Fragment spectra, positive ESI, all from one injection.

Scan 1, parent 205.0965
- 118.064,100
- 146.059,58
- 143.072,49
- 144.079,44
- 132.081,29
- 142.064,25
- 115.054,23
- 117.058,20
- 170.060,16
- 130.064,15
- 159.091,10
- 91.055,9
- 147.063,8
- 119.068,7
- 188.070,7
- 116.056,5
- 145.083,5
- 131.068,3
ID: Putatively Tryptophan (C11H12N2O2, [M+H]+): NC(Cc1c[nH]c2ccccc12)C(=O)O. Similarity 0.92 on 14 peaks. tR 0.9 min.
Annotated peaks: 188.070 C11H10NO2+ (loss of NH3); 170.060 C11H8NO+ (loss of H2O + NH3); 159.091 C10H11N2+ tryptophan immonium; 146.059 C9H8NO+ (loss of C2H5NO); 144.079 C10H10N+ (loss of CH3NO2); 143.072 C10H9N+•; 142.064 C10H8N+ (loss of CH5NO2); 132.081 C9H10N+ (loss of C2H3NO2); 130.064 C9H8N+ indolylmethyl (quinolinium); 118.064 C8H8N+ (loss of C3H5NO2); 117.058 C8H7N+•; 115.054 C9H7+ (loss of C2H6N2O2); 91.055 C7H7+ (loss of C4H6N2O2)

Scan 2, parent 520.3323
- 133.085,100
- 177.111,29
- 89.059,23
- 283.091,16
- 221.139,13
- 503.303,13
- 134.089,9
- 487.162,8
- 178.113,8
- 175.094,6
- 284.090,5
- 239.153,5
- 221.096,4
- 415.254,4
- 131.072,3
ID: Level 3: C22H46O12 | [M+NH4]+ | undecaethylene glycol or isomer | OCCOCCOCCOCCOCCOCCOCCOCCOCCOCCOCCO. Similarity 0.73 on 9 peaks. tR 3.2 min.
Annotated peaks: 503.303 C22H47O12+ (loss of NH3); 221.139 C13H19NO2+•; 177.111 C8H17O4+; 133.085 C6H13O3+; 89.059 C4H9O2+

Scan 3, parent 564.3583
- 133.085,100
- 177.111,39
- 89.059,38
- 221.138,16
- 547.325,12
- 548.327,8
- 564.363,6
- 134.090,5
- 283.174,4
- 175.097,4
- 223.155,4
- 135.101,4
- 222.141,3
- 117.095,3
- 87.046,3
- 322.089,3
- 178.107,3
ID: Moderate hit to dodecaethylene glycol, OCCOCCOCCOCCOCCOCCOCCOCCOCCOCCOCCOCCO; C24H50O13 as [M+NH4]+. The formula is firmer than the structure. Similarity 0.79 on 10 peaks. tR 3.3 min.
Annotated peaks: 564.363 C24H54NO13+ (precursor); 221.138 C10H21O5+; 177.111 C8H17O4+; 133.085 C6H13O3+; 89.059 C4H9O2+

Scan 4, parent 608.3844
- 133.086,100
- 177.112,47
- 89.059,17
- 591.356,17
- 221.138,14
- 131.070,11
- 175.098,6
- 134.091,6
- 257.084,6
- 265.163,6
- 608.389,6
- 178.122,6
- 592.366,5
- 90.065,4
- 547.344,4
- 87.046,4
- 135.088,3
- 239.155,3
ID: [M+NH4]+ of C26H54O14. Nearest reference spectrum HO-PEG13-OH, C(COCCOCCOCCOCCOCCOCCOCCOCCOCCO)OCCOCCOCCO; the fit is partial, so an isomer is as likely. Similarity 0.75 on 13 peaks. tR 3.4 min.
Annotated peaks: 608.389 C26H58NO14+ (precursor); 265.163 C12H25O6+; 221.138 C10H21O5+; 178.122 C11H16NO+; 177.112 C8H17O4+; 133.086 C6H13O3+; 89.059 C4H9O2+

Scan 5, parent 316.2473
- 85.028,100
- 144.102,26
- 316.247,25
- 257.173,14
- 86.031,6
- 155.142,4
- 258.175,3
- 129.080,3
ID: Lipid: CAR 10:0 (C17H33NO4, [M+H]+). tR 4.9 min.
Annotated peaks: 316.247 C17H34NO4+ (precursor); 257.173 C14H25O4+ (loss of C3H9N); 155.142 C10H19O+ (loss of C7H15NO3); 144.102 C7H14NO2+ (loss of C10H20O2); 85.028 C4H5O2+

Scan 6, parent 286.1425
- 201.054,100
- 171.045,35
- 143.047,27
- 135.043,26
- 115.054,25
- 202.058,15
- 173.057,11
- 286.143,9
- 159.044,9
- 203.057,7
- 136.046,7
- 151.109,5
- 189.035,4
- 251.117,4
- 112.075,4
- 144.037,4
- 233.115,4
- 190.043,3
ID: [M+H]+ of Piperine (C17H19NO3); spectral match. O=C(C=CC=Cc1ccc2c(c1)OCO2)N1CCCCC1. Class: Alkaloids and derivatives. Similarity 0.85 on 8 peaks. tR 5.5 min.
Annotated peaks: 286.143 C17H20NO3+ (precursor); 201.054 C12H9O3+ (loss of C5H11N); 159.044 C10H7O2+ (loss of C7H13NO); 115.054 C9H7+ (loss of C8H13NO3); 112.075 C6H10NO+ (loss of C11H10O2)

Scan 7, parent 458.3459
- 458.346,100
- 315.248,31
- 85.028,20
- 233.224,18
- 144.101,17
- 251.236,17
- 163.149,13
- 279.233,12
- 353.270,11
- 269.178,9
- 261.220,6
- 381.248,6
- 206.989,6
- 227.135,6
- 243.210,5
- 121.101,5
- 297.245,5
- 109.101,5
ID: Level 3: CAR 18:1;O2 | C25H47NO6 | [M+H]+. tR 5.7 min.
Annotated peaks: 458.346 C25H48NO6+ (precursor); 353.270 C24H35NO+•; 251.236 C17H31O+; 243.210 C18H27+; 163.149 C12H19+; 144.101 C7H14NO2+; 121.101 C9H13+; 109.101 C8H13+; 85.028 C4H5O2+

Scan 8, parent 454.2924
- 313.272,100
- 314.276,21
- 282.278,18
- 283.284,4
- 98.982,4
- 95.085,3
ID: Fragments are those of a lysophosphatidylethanolamine. Mass fits LPE 16:0, C21H44NO7P, as [M+H]+. tR 6.4 min.
Annotated peaks: 313.272 C19H37O3+ (loss of C2H8NO4P); 282.278 C18H36NO+ (loss of C3H9O6P)

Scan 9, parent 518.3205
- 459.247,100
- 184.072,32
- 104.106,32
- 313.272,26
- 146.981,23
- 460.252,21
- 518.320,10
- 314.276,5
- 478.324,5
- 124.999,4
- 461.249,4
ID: C24H50NO7P, [M+Na]+: LPC 16:0 or an isomer (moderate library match). The spectrum gives chain length, not branching or attachment site. (lysophosphatidylcholine). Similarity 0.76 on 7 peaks. tR 6.5 min.
Annotated peaks: 518.320 C24H50NNaO7P+ (precursor); 459.247 C21H41NaO7P+ (loss of C3H9N); 313.272 C19H37O3+; 146.981 C2H5NaO4P+; 104.106 C5H14NO+

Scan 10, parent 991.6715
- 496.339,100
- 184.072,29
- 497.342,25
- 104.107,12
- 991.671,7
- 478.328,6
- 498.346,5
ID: Composition C48H101N2O14P2+; not identified further. Likely class: Glycerophospholipids. Estimated probability 0.98. tR 6.6 min.
Annotated peaks: 991.671 C48H101N2O14P2+ (precursor); 184.072 C5H15NO4P+; 104.107 C5H14NO+

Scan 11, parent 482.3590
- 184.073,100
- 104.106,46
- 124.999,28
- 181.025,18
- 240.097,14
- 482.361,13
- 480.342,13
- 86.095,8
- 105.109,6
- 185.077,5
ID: Tentative: LPC O-16:0 (C24H52NO6P, [M+H]+). Class: ether lysophosphatidylcholine. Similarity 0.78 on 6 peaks. tR 6.8 min.
Annotated peaks: 482.361 C24H53NO6P+ (precursor); 184.073 C5H15NO4P+; 124.999 C2H6O4P+; 104.106 C5H14NO+; 86.095 C5H12N+

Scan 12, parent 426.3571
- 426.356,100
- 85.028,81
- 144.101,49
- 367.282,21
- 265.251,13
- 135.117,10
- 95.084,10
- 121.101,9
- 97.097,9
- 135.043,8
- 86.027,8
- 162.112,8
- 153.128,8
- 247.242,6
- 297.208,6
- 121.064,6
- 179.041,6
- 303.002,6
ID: Lipid: CAR 18:1 (C25H47NO4, [M+H]+). tR 6.9 min.
Annotated peaks: 426.356 C25H48NO4+ (precursor); 367.282 C22H39O4+ (loss of C3H9N); 265.251 C18H33O+ (loss of C7H15NO3); 247.242 C18H31+ (loss of C7H17NO4); 162.112 C7H16NO3+; 153.128 C10H17O+; 144.101 C7H14NO2+; 135.117 C10H15+; 135.043 C8H7O2+; 121.101 C9H13+; 121.064 C8H9O+; 85.028 C4H5O2+

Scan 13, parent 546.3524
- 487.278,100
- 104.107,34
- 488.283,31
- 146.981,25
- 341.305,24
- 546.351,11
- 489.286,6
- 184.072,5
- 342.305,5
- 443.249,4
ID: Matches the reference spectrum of LPC 18:0: C26H54NO7P, ion [M+Na]+. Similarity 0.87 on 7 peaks. tR 7.2 min.
Annotated peaks: 546.351 C26H54NNaO7P+ (precursor); 487.278 C23H45NaO7P+ (loss of C3H9N); 443.249 C21H41NaO6P+ (loss of C5H13NO); 341.305 C21H41O3+; 146.981 C2H5NaO4P+; 104.107 C5H14NO+

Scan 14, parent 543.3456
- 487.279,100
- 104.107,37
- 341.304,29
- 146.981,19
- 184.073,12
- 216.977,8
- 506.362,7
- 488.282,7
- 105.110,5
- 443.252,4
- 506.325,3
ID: Unassigned. tR 7.2 min.

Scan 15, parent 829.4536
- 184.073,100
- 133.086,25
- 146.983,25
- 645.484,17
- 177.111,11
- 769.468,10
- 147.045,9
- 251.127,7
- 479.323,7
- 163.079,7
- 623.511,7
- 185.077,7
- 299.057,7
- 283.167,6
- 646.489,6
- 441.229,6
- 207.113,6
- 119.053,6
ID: No confident match or formula. tR 7.6 min.

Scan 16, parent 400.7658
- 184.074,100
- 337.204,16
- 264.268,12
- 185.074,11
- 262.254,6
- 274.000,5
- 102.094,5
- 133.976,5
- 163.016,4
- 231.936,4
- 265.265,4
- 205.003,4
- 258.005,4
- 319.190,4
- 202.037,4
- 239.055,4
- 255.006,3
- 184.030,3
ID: Not annotated. tR 8.2 min.

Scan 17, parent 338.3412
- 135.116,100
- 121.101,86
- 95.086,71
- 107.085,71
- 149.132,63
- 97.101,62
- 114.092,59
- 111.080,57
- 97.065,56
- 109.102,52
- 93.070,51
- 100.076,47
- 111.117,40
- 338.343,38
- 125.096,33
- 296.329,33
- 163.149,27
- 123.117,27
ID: Level 3: C22H43NO | [M+H]+ | FA 22:1 amide or isomer. tR 9.1 min.
Annotated peaks: 338.343 C22H44NO+ (precursor); 296.329 C20H42N+ (loss of C2H2O); 149.132 C11H17+ (loss of C11H27NO); 135.116 C10H15+; 125.096 C8H13O+; 123.117 C9H15+; 121.101 C9H13+; 114.092 C6H12NO+; 111.117 C8H15+; 109.102 C8H13+; 107.085 C8H11+; 100.076 C5H10NO+; 97.101 C7H13+; 95.086 C7H11+

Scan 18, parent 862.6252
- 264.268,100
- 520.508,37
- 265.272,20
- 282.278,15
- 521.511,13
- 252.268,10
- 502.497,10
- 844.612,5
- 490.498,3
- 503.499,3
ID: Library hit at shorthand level: Hex2Cer 18:1;O2/16:0 | C46H87NO13 | [M+H]+. (dihexosylceramide). tR 9.3 min.
Annotated peaks: 844.612 C46H86NO12+ (loss of H2O); 520.508 C34H66NO2+; 502.497 C34H64NO+; 490.498 C33H64NO+; 282.278 C18H36NO+; 264.268 C18H34N+; 252.268 C17H34N+

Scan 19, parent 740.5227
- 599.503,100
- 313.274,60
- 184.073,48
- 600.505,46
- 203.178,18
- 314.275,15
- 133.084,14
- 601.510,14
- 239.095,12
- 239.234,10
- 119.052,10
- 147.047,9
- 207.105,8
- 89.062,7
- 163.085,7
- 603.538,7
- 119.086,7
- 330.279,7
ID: Composition C41H75NO8P+; not identified further. Likely class: Glycerophospholipids. Estimated probability 0.98. tR 9.4 min.
Annotated peaks: 599.503 C39H67O4+ (loss of C2H8NO4P); 330.279 C22H36NO+; 313.274 C19H37O3+; 203.178 C15H23+; 184.073 C5H15NO4P+; 119.086 C9H11+

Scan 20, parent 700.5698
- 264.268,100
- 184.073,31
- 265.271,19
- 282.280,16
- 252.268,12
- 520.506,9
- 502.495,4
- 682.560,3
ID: Head-group and chain ions give hexosylceramide: HexCer 18:1;O2/16:0, C40H77NO8, [M+H]+. tR 9.6 min.
Annotated peaks: 520.506 C34H66NO2+ (loss of C6H12O6); 282.280 C18H36NO+; 264.268 C18H34N+; 252.268 C17H34N+

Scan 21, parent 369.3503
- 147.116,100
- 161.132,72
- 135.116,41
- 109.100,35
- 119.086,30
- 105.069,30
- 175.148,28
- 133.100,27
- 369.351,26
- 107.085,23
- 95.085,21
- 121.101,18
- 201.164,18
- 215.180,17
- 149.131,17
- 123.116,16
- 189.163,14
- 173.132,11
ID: Composition C27H45+; not identified further. Likely class: Steroids and steroid derivatives. Estimated probability 1.00. tR 10.3 min.
Annotated peaks: 369.351 C27H45+ (precursor); 215.180 C16H23+ (loss of C11H22); 201.164 C15H21+ (loss of C12H24); 189.163 C14H21+ (loss of C13H24); 175.148 C13H19+ (loss of C14H26); 173.132 C13H17+ (loss of C14H28); 161.132 C12H17+; 149.131 C11H17+; 147.116 C11H15+; 135.116 C10H15+; 133.100 C10H13+; 123.116 C9H15+; 121.101 C9H13+; 119.086 C9H11+; 109.100 C8H13+; 107.085 C8H11+; 105.069 C8H9+; 95.085 C7H11+

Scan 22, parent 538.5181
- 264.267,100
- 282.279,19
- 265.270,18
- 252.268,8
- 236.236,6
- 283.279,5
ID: Lipid: Cer 18:1;O2/16:0 (C34H67NO3, [M+H]+). tR 10.5 min.
Annotated peaks: 282.279 C18H36NO+; 264.267 C18H34N+; 252.268 C17H34N+; 236.236 C16H30N+

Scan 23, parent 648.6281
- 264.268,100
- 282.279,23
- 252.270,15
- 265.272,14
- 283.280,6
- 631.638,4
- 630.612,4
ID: Fragments are those of a ceramide. Mass fits Cer 18:1;O2/24:1, C42H81NO3, as [M+H]+. tR 10.6 min.
Annotated peaks: 282.279 C18H36NO+; 264.268 C18H34N+

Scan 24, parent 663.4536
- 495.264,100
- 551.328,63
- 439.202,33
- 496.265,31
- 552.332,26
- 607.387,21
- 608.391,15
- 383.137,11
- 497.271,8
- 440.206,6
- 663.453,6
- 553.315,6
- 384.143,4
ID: [M+H]+, C42H63O4P, CC(C)(C)c1ccc(OP(=O)(Oc2ccc(C(C)(C)C)cc2C(C)(C)C)Oc2ccc(C(C)(C)C)cc2C(C)(C)C)c(C(C)(C)C)c1, Tris(2,4-di-tert-butylphenyl)phosphate [level 2]. Class: Organic acids and derivatives / Organic phosphoric acids and derivatives. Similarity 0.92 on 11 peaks. tR 10.7 min.
Annotated peaks: 663.453 C42H64O4P+ (precursor); 607.387 C38H56O4P+ (loss of C4H8); 551.328 C34H48O4P+ (loss of C8H16); 495.264 C30H40O4P+ (loss of C12H24); 439.202 C26H32O4P+

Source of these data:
Species: Homo sapiens
MS platform: maXis
Material: plasma
Data set: S aureus infection biomarkers
MassIVE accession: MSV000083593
